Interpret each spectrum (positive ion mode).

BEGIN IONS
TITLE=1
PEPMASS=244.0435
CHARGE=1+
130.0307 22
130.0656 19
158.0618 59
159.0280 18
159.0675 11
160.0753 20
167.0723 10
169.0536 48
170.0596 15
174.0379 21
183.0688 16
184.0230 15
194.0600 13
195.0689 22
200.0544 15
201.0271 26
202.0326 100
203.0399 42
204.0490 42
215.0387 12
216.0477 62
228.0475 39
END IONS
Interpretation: Best formula C13H9NO2S as [M+H]+; not identified further. It comes off at 4.6 min.
Peaks: 130.0656: C9H8N+ (loss of C4H2O2S); 158.0618: C10H8NO+ (loss of C3H2OS); 159.0280: C10H7S+ (loss of C3H3NO2); 169.0536: C11H7NO+•; 174.0379: C10H8NS+ (loss of C3H2O2); 183.0688: C12H9NO+•; 184.0230: C11H6NS+ (loss of C2H4O2); 194.0600: C13H8NO+ (loss of H2OS); 195.0689: C13H9NO+•; 200.0544: C12H10NS+ (loss of CO2); 201.0271: C11H7NOS+•; 202.0326: C11H8NOS+ (loss of C2H2O); 203.0399: C11H9NOS+•; 216.0477: C12H10NOS+ (loss of CO)

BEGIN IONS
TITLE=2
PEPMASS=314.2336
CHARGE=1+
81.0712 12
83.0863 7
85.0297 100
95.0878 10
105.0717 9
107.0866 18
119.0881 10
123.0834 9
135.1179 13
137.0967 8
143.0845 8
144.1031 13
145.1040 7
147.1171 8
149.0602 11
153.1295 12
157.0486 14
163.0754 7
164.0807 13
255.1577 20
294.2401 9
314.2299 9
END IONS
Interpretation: Ion formula C17H32NO4+; adduct and structure open. Class: Fatty Acyls. It comes off at 4.6 min.
Peaks: 81.0712: C6H9+; 83.0863: C6H11+; 85.0297: C4H5O2+; 105.0717: C8H9+; 107.0866: C8H11+; 135.1179: C10H15+ (loss of C7H17NO4); 137.0967: C9H13O+ (loss of C8H19NO3); 144.1031: C7H14NO2+ (loss of C10H18O2); 147.1171: C11H15+ (loss of C6H17NO4); 149.0602: C9H9O2+ (loss of C8H23NO2); 153.1295: C10H17O+ (loss of C7H15NO3); 163.0754: C10H11O2+ (loss of C7H21NO2)

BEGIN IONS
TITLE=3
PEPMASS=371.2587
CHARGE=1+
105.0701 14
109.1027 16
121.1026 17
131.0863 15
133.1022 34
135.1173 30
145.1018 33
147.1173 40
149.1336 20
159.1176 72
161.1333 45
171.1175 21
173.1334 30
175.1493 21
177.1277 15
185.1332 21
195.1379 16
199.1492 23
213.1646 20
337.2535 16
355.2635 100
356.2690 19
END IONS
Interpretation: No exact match. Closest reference: Muricholic acid, CC(CCC(=O)O)C1CCC2C3C(O)C(O)C4CC(O)CCC4(C)C3CCC12C ([M+H-2H2O]+ 373.2737), shifted by -2.0157 (-H2). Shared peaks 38, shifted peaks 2. Ion formula C24H35O3+. It comes off at 5.1 min.
Peaks: 105.0701: C8H9+; 109.1027: C8H13+; 121.1026: C9H13+; 131.0863: C10H11+; 133.1022: C10H13+; 135.1173: C10H15+; 145.1018: C11H13+; 147.1173: C11H15+; 149.1336: C11H17+; 159.1176: C12H15+; 161.1333: C12H17+; 171.1175: C13H15+; 173.1334: C13H17+ (loss of C11H18O3); 175.1493: C13H19+ (loss of C11H16O3); 177.1277: C12H17O+ (loss of C12H18O2); 185.1332: C14H17+ (loss of C10H18O3); 195.1379: C12H19O2+ (loss of C12H16O); 199.1492: C15H19+ (loss of C9H16O3); 213.1646: C16H21+ (loss of C8H14O3)

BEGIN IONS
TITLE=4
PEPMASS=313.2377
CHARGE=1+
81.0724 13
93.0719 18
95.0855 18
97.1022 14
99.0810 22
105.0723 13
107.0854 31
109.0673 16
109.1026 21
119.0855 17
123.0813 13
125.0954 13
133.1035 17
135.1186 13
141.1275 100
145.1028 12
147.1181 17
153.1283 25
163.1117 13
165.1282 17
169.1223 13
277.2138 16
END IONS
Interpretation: Ion formula C18H33O4+; adduct and structure open. It comes off at 5.2 min.
Peaks: 95.0855: C7H11+; 97.1022: C7H13+; 99.0810: C6H11O+; 107.0854: C8H11+; 109.1026: C8H13+; 119.0855: C9H11+ (loss of C9H22O4); 123.0813: C8H11O+ (loss of C10H22O3); 135.1186: C10H15+ (loss of C8H18O4); 141.1275: C9H17O+ (loss of C9H16O3); 145.1028: C11H13+ (loss of C7H20O4); 147.1181: C11H15+ (loss of C7H18O4); 153.1283: C10H17O+ (loss of C8H16O3); 163.1117: C11H15O+ (loss of C7H18O3); 165.1282: C11H17O+ (loss of C7H16O3); 169.1223: C10H17O2+ (loss of C8H16O2)

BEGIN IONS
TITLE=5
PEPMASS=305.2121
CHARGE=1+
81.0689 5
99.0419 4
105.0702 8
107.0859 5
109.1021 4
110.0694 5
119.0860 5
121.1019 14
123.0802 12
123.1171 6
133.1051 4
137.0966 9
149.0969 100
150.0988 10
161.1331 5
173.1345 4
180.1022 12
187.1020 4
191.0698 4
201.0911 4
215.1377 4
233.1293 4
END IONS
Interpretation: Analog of 5'-Carboxy-alpha-chromanol (Cc1c(C)c2c(c(C)c1O)CCC(C)(CCCC(C)C(=O)O)O2); mass difference -15.9949, -O. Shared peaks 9, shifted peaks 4. Likely C19H28O3, observed as [M+H]+. The link is tentative. It comes off at 5.2 min.
Peaks: 105.0702: C8H9+; 107.0859: C8H11+ (loss of C11H18O3); 109.1021: C8H13+ (loss of C11H16O3); 119.0860: C9H11+ (loss of C10H18O3); 121.1019: C9H13+ (loss of C10H16O3); 123.0802: C8H11O+ (loss of C11H18O2); 123.1171: C9H15+ (loss of C10H14O3); 137.0966: C9H13O+ (loss of C10H16O2); 149.0969: C10H13O+ (loss of C9H16O2); 173.1345: C13H17+ (loss of C6H12O3)

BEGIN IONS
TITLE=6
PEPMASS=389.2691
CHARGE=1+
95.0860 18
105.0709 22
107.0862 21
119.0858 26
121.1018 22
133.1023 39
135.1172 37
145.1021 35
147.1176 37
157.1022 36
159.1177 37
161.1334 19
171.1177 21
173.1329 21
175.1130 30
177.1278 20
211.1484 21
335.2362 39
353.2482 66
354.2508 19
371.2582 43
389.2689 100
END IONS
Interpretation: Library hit: CC(CCC(=O)O)C1CCC2C3CC(=O)C4CC(=O)CCC4(C)C3CCC12C; C24H36O4; [M+H]+. It comes off at 5.3 min.
Peaks: 95.0860: C7H11+; 105.0709: C8H9+; 107.0862: C8H11+; 119.0858: C9H11+; 121.1018: C9H13+; 133.1023: C10H13+; 135.1172: C10H15+; 145.1021: C11H13+; 147.1176: C11H15+; 157.1022: C12H13+; 159.1177: C12H15+; 161.1334: C12H17+; 171.1177: C13H15+; 173.1329: C13H17+; 175.1130: C12H15O+; 177.1278: C12H17O+; 211.1484: C16H19+ (loss of C8H18O4); 353.2482: C24H33O2+ (loss of 2 H2O); 371.2582: C24H35O3+ (loss of H2O); 389.2689: C24H37O4+ (precursor)

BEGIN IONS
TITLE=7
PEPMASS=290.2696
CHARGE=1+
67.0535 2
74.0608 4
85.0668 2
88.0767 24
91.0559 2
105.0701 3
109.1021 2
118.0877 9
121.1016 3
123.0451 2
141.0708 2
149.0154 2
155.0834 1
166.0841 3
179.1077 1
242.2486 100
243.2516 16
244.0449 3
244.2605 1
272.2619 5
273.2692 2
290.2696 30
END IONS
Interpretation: Likely formula C16H35NO3 ([M+H]+, ion C16H36NO3+). Class: Organonitrogen compounds. It comes off at 5.4 min.
Chance of each structure for C16H35NO3 [M+H]+: N,N-bis(2-hydroxyethyl)dodecan-1-amine oxide, CCCCCCCCCCCC[N+]([O-])(CCO)CCO: 46%; something else: 54%
Peaks: 88.0767: C4H10NO+; 118.0877: C5H12NO2+ (loss of C11H24O); 242.2486: C15H32NO+ (loss of CH4O2); 272.2619: C16H34NO2+ (loss of H2O); 290.2696: C16H36NO3+ (precursor)

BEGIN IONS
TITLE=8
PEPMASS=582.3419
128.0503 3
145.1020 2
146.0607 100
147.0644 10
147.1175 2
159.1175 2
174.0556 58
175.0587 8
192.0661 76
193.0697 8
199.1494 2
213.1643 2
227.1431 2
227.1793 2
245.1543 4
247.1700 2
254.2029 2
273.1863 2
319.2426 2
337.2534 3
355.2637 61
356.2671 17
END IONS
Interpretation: No annotation. It comes off at 6.2 min.

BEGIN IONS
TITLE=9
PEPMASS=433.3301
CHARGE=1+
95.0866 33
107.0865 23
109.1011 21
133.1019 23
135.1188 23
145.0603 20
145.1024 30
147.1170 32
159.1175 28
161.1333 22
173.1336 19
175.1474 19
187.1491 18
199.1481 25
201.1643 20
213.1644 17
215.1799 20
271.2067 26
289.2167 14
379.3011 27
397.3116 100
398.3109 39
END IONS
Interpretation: Ion formula C27H45O4+; adduct and structure open. Class: Steroids and steroid derivatives. It comes off at 6.6 min.
Chance of each structure: 3beta,4beta-dihydroxycholest-5-en-26-oate, CC(CCCC(C)C1CCC2C3CC=C4C(O)C(O)CCC4(C)C3CCC12C)C(=O)O as [M+H]+: 5%; trihydroxycholestanoic acid, CC(CCCC(C)C1CCC2C3C(O)CC4CC(O)CCC4(C)C3CC(O)C12C)C(=O)O as [M+H-H2O]+: 4%; CC(CCCC(C)C1CC(O)C2C3C(O)CC4CC(O)CCC4(C)C3CCC12C)C(=O)O as [M+H-H2O]+: 3%; CC(CCCC(C)C1C(O)CC2C3C(O)CC4CC(O)CCC4(C)C3CCC21C)C(=O)O as [M+H-H2O]+: 3%; something else: 85%
Peaks: 95.0866: C7H11+; 107.0865: C8H11+; 109.1011: C8H13+; 133.1019: C10H13+; 135.1188: C10H15+; 145.1024: C11H13+; 147.1170: C11H15+; 159.1175: C12H15+; 161.1333: C12H17+; 173.1336: C13H17+; 187.1491: C14H19+; 199.1481: C15H19+; 201.1643: C15H21+; 213.1644: C16H21+; 215.1799: C16H23+; 271.2067: C19H27O+ (loss of C8H18O3); 289.2167: C19H29O2+ (loss of C8H16O2); 379.3011: C27H39O+ (loss of 3 H2O); 397.3116: C27H41O2+ (loss of 2 H2O)

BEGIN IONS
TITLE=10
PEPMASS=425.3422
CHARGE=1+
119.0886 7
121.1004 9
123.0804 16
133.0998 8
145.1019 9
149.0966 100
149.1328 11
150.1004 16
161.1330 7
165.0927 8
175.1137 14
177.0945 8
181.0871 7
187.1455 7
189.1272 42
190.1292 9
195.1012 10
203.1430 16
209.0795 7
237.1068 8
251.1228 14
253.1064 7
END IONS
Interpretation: Ion formula C29H45O2+; adduct and structure open. It comes off at 6.7 min.
Peaks: 123.0804: C8H11O+; 145.1019: C11H13+; 149.0966: C10H13O+; 149.1328: C11H17+; 161.1330: C12H17+; 165.0927: C10H13O2+; 175.1137: C12H15O+; 189.1272: C13H17O+; 203.1430: C14H19O+

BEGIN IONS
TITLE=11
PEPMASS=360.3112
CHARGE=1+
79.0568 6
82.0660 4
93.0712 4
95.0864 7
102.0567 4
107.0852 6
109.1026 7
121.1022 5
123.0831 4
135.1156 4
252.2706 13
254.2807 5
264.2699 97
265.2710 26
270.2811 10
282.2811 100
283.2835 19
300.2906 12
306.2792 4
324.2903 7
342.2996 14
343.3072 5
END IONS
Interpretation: Ion formula C20H42NO4+; adduct and structure open. It comes off at 6.7 min.
Peaks: 82.0660: C5H8N+; 93.0712: C7H9+; 95.0864: C7H11+; 107.0852: C8H11+; 109.1026: C8H13+; 121.1022: C9H13+; 252.2706: C17H34N+ (loss of C3H8O4); 264.2699: C18H34N+ (loss of C2H8O4); 270.2811: C17H36NO+ (loss of C3H6O3); 282.2811: C18H36NO+ (loss of C2H6O3); 300.2906: C18H38NO2+ (loss of C2H4O2); 306.2792: C20H36NO+ (loss of 3 H2O); 324.2903: C20H38NO2+ (loss of 2 H2O)

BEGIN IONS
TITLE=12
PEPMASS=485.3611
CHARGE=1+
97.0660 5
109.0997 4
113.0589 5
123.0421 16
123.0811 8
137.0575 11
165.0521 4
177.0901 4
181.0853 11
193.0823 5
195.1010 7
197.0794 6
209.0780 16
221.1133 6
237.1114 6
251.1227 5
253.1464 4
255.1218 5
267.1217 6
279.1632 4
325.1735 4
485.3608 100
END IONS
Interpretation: Likely formula C29H50O4 ([M+Na]+, ion C29H50NaO4+). Class: Prenol lipids. Another ion of the same compound would help confirm this. It comes off at 8.2 min.
Peaks: 97.0660: C6H9O+; 113.0589: C4H10NaO2+; 123.0421: C5H8NaO2+; 123.0811: C8H11O+; 137.0575: C6H10NaO2+; 165.0521: C7H10NaO3+; 177.0901: C9H14NaO2+; 181.0853: C8H14NaO3+; 195.1010: C9H16NaO3+; 197.0794: C8H14NaO4+; 237.1114: C11H18NaO4+; 253.1464: C14H21O4+; 485.3608: C29H50NaO4+ (precursor)

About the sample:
Species: Mus musculus
Instrument: maXis
Preparation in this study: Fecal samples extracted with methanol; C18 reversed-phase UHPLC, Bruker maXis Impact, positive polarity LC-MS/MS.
Material: feces
Extract: methanol
Method: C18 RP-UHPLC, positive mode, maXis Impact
Study: SEED Mouse Fecal
